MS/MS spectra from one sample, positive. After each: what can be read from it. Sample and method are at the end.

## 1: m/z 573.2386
573.2357  42 C33H34FN2O6+ (precursor)
465.1898  14
464.1862  38
446.1744  11
439.2096  24
438.2053  100
420.1990  24
402.1837  13
318.1635  8 C22H21FN+
316.1517  13
316.1126  12
308.1461  14 C20H19FNO+
293.1498  17
292.1482  66 C20H19FN+
291.1357  10
290.1335  48 C20H17FN+
278.1332  8 C19H17FN+
255.1173  8
250.1030  38 C17H13FN+
197.0790  11
133.0864  11
123.0418  13
Call: Ion C33H34FN2O6+, likely [M+H]+ of C33H33FN2O6; structure open. Confidence 0.93. RT = 381 s

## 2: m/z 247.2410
247.2412  17 C18H31+ (precursor)
191.1778  13
177.1644  16 C13H21+ (loss of C5H10)
163.1469  24
149.1325  50 C11H17+ (loss of C7H14)
137.1340  9
136.1196  7
135.1168  73 C10H15+
124.0875  24
123.1153  9
122.1048  9
121.1011  100 C9H13+
109.1010  24 C8H13+
107.0858  75 C8H11+
105.0730  6
96.0904  7
95.0855  59 C7H11+
93.0702  84 C7H9+
91.0544  25 C7H7+
81.0697  41 C6H9+
79.0546  57 C6H7+
67.0542  9 C5H7+
Call: Ion formula C18H31+; adduct and structure open. Confidence 1.00. RT = 457 s

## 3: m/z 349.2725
349.2719  53 C22H37O3+ (precursor)
331.2633  8 C22H35O2+ (loss of H2O)
294.2159  12
293.2103  77 C18H29O3+ (loss of C4H8)
293.1364  6
291.1201  4
180.1473  11
179.1429  96 C12H19O+
161.1314  5
137.0939  6
135.0806  10 C9H11O+
133.1007  7 C10H13+
124.0836  9
123.1195  5
123.0804  100
121.1013  5 C9H13+
109.0652  13 C7H9O+
107.0868  9
97.0649  6 C6H9O+
95.0856  7 C7H11+
93.0699  4 C7H9+
81.0684  4
Call: Ion formula C22H37O3+; adduct and structure open. Confidence 0.99. RT = 460 s

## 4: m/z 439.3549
209.0769  17
205.1943  34 C15H25+
203.1787  100 C15H23+
193.0825  14
191.1790  74 C14H23+
189.1631  51 C14H21+
181.0829  14
165.0909  15 C10H13O2+
163.1477  19 C12H19+
153.0910  18 C9H13O2+
151.0750  13 C9H11O2+
149.1324  23 C11H17+
147.1172  24 C11H15+
137.0600  13 C8H9O2+
135.1186  16
133.1005  24 C10H13+
123.0810  14
123.0404  20
121.1004  21 C9H13+
109.1020  29 C8H13+
107.0858  23 C8H11+
95.0856  22 C7H11+
Call: Ion formula C30H47O2+; adduct and structure open. Class: Prenol lipids. Confidence 0.99. RT = 499 s

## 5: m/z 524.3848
383.3674  20 C28H47+
323.1467  8
307.1483  6
279.1202  6
267.1171  12
237.1060  6
235.1301  7
215.1814  6
209.0768  12
195.1015  6
193.0843  10
181.0828  12
161.1315  8 C12H17+
147.1184  6
143.0289  6
142.0266  100 C2H9NO4P+
137.0570  8
123.0797  9
123.0411  8
109.1003  9 C8H13+
109.0655  7 C7H9O+
95.0855  8 C7H11+
Call: Ion formula C30H55NO4P+; adduct and structure open. Confidence 0.97. RT = 511 s

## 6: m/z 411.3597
217.1957  37 C16H25+
215.1782  44 C16H23+
209.0783  37
203.1792  64 C15H23+
201.1623  37
191.1782  57
189.1634  88 C14H21+
177.1614  37
175.1489  84 C13H19+
163.1487  60 C12H19+
161.1324  84 C12H17+
159.1169  37 C12H15+
149.1322  68 C11H17+
147.1166  48 C11H15+
135.1174  41 C10H15+
133.1020  50 C10H13+
123.1166  43 C9H15+
121.1012  64 C9H13+
119.0858  66 C9H11+
109.1012  100 C8H13+
107.0858  43 C8H11+
95.0860  69 C7H11+
Call: Ion C29H47O+, likely [M+H]+ of C29H46O; structure open. Confidence 0.81. RT = 512 s.
Chance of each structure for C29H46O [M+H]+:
- CC1(C)CCC2CCC3(C)C(=CCC4C5(C)CCC(=O)C(C)(C)C5CCC43C)C2C1 (29%)
- CC1CCC2(C)CCC3(C)C(=CCC4C5(C)CCC(=O)C(C)C5CCC43C)C2C1C (3%)
- not listed (68%)

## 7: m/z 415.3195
273.2209  72 C19H29O+
271.2038  60
256.2122  17
255.2112  100 C19H27+
255.1196  35
253.1928  60
223.0929  26
209.0792  42
197.0805  21
181.0821  16
163.1143  14
161.1329  45 C12H17+
159.1163  31 C12H15+
157.1011  20 C12H13+
147.1170  31 C11H15+
133.1016  16 C10H13+
123.0808  15
123.0420  29
119.0844  29
115.0770  20
109.1012  26 C8H13+
97.0651  19 C6H9O+
Call: Ion formula C27H43O3+; adduct and structure open. Confidence 1.00. RT = 530 s.
Chance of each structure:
- diosgenin, CC1CCC2(OC1)OC1CC3C4CC=C5CC(O)CCC5(C)C4CCC3(C)C1C2C as [M+H]+ (21%)
- Gitogenin, CC1CCC2(OC1)OC1CC3C4CCC5CC(O)C(O)CC5(C)C4CCC3(C)C1C2C as [M+H-H2O]+ (8%)
- 3beta-HYDROXYISOALLOSPIROST-9(11)-ENE, CC1CCC2(OC1)OC1CC3C4CCC5CC(O)CCC5(C)C4=CCC3(C)C1C2C as [M+H]+ (8%)
- 5beta-spirostan-1beta,3alpha-diol, CC1CCC2(OC1)OC1CC3C4CCC5CC(O)CC(O)C5(C)C4CCC3(C)C1C2C as [M+H-H2O]+ (4%)
- Chlorogenin, CC1CCC2(OC1)OC1CC3C4CC(O)C5CC(O)CCC5(C)C4CCC3(C)C1C2C as [M+H-H2O]+ (4%)
- not listed (55%)

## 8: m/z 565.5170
529.4951  14 C36H65O2+ (loss of 2 H2O)
283.2622  9 C18H35O2+
266.2553  22
265.2519  100 C18H33O+
248.2438  9
247.2417  54 C18H31+
195.1742  11 C13H23O+
191.1791  12 C14H23+
177.1634  14 C13H21+
167.1427  11 C11H19O+
163.1483  16 C12H19+
153.1268  15 C10H17O+
149.1321  28 C11H17+
139.1115  14 C9H15O+
135.1167  31 C10H15+
123.1171  11 C9H15+
121.1010  22 C9H13+
109.1013  13 C8H13+
107.0858  9 C8H11+
97.1015  15 C7H13+
95.0856  16 C7H11+
83.0861  9 C6H11+
Call: Ion formula C36H69O4+; adduct and structure open. Confidence 1.00. RT = 535 s

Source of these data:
Study organism: Homo sapiens
MS platform: maXis
Preparation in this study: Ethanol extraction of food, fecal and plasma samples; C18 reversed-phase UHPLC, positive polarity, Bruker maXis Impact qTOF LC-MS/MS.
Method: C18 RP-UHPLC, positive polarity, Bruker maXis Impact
Extract: ethanol
Title: CIAO C18-LC-MS/MS Positive Polarity
Tags: fecal, plasma, food
